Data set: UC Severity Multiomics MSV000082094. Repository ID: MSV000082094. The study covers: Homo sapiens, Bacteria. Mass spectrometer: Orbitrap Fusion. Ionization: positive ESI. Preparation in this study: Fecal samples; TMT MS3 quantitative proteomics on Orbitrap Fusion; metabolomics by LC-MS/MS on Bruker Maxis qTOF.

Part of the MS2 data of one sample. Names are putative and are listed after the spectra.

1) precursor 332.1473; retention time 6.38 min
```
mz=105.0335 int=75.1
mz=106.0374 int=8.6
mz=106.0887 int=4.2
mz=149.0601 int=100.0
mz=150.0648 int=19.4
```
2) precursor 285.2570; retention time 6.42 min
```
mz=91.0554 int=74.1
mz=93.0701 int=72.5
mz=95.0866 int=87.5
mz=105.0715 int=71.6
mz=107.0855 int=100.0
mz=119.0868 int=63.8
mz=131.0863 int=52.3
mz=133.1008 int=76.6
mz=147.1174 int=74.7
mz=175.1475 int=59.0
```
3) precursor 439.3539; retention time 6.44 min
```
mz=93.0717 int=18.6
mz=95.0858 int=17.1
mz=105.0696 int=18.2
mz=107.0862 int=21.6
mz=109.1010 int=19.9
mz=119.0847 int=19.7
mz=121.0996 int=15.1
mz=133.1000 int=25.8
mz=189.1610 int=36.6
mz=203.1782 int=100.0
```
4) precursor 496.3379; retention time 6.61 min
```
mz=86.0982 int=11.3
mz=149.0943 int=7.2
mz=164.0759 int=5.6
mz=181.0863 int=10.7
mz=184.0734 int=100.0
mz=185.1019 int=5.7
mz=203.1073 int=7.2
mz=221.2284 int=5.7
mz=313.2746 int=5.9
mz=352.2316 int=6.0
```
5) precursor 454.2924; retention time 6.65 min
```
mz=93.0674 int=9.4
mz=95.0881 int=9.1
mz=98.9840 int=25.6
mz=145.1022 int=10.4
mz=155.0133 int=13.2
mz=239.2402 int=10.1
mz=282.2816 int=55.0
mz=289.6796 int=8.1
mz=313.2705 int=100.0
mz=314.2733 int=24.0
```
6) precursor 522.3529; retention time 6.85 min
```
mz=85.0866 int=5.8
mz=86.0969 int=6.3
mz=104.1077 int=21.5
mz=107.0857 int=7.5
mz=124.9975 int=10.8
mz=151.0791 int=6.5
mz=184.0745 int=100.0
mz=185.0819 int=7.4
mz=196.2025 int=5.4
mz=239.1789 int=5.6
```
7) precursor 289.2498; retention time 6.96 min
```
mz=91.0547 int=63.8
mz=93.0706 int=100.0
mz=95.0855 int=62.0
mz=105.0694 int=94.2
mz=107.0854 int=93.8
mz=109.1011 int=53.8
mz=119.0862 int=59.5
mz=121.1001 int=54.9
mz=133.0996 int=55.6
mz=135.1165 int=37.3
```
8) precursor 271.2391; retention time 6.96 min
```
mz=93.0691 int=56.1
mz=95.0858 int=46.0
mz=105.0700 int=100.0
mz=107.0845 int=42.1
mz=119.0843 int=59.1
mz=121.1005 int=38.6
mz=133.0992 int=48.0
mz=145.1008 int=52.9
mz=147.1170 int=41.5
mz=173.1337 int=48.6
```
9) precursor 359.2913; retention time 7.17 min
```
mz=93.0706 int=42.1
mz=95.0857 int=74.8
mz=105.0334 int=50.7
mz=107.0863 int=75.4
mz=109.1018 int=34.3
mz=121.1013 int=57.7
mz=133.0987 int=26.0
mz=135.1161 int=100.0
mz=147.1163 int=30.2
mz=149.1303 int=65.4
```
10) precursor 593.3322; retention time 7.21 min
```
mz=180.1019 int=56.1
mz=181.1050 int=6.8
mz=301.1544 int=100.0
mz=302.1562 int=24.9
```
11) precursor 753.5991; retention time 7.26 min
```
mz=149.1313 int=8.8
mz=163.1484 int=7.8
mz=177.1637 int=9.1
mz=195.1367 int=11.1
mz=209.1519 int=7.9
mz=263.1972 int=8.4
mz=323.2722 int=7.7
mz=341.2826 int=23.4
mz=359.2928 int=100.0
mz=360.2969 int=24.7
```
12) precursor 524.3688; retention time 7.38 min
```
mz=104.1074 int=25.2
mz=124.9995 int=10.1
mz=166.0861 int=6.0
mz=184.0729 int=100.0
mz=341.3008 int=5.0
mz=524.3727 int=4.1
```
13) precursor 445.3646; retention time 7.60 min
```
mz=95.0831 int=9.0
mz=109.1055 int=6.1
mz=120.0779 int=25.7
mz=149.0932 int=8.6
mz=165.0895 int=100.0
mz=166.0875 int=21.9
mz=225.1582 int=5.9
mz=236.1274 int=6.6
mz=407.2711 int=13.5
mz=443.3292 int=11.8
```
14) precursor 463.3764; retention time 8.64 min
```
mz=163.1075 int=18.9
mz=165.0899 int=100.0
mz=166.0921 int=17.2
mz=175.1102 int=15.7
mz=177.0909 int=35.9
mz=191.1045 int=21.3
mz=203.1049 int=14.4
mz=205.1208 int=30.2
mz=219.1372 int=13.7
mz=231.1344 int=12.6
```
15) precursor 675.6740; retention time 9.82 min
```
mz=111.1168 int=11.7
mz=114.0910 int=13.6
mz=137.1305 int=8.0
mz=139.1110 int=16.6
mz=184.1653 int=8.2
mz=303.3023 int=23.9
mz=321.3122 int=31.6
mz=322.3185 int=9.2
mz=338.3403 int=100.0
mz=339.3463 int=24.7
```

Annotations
1 (332.1473): Best structure, with high confidence: Diethylene glycol dibenzoate, O=C(OCCOCCOC(=O)c1ccccc1)c1ccccc1 (C18H18O5, [M+NH4]+).
Ranked candidates for C18H18O5 [M+NH4]+: 0.94 Diethylene glycol dibenzoate, O=C(OCCOCCOC(=O)c1ccccc1)c1ccccc1 | 0.06 other
2 (285.2570): Composition C21H33+; not identified further.
Ranked candidates: 0.30 pregnanediol, CC(O)C1CCC2C3CCC4CC(O)CCC4(C)C3CCC12C as [M+H-2H2O]+ | 0.06 C=C1CCC(=CC=C2CCCC3(C)C(C)CCC23)CC1C as [M+H]+ | 0.03 bolasterone m, CC1CC2CC(O)CCC2(C)C2CCC3(C)C(CCC3(C)O)C12 as [M+H-2H2O]+ | 0.61 other
3 (439.3539): Composition C30H47O2+; not identified further. Class: Prenol lipids.
4 (496.3379): Assigned ions: 313.2746 C19H37O3+, 203.1073 C13H15O2+, 184.0734 C5H15NO4P+, 181.0863 C10H13O3+. Composition C24H51NO7P+; not identified further. Confidence 0.98.
5 (454.2924): Lipid: LPE 16:0 (C21H44NO7P, [M+H]+).
6 (522.3529): LPC 18:1, C26H52NO7P, [M+H]+; lysophosphatidylcholine by its class-specific fragments.
7 (289.2498): Composition C20H33O+; not identified further.
8 (271.2391): Composition C20H31+; not identified further.
9 (359.2913): Composition C24H39O2+; not identified further. Class: Steroids and steroid derivatives. Confidence 1.00.
10 (593.3322): Composition C33H45N4O6+; not identified further. Class: Tetrapyrroles and derivatives. Confidence 1.00.
11 (753.5991): Composition C48H81O6+; not identified further. Class: Steroids and steroid derivatives. Confidence 1.00.
12 (524.3688): Fragments are those of a lysophosphatidylcholine. Mass fits LPC 18:0, C26H54NO7P, as [M+H]+.
13 (445.3646): Composition C29H49O3+; not identified further. Confidence 0.95.
14 (463.3764): C29H51O4+; most likely C29H50O4 as [M+H]+. No structure assigned. Confidence 0.93.
Ranked candidates for C29H50O4 [M+H]+: 0.22 Cc1c(C)c2c(c(C)c1O)CCC(C)(CCCC(C)CCCC(C)(O)CCCC(C)(C)O)O2 | 0.05 Cc1c(C)c2c(c(C)c1O)CCC(C)(CCCC(C)CC(O)CC(C)CCCC(C)(C)O)O2 | 0.04 CC1=C(C)C(=O)C(CCC(C)(O)CCCC(C)CCCC(C)CCCC(C)CO)=C(C)C1=O | 0.69 other
15 (675.6740): Composition C44H87N2O2+; not identified further. Confidence 0.99.
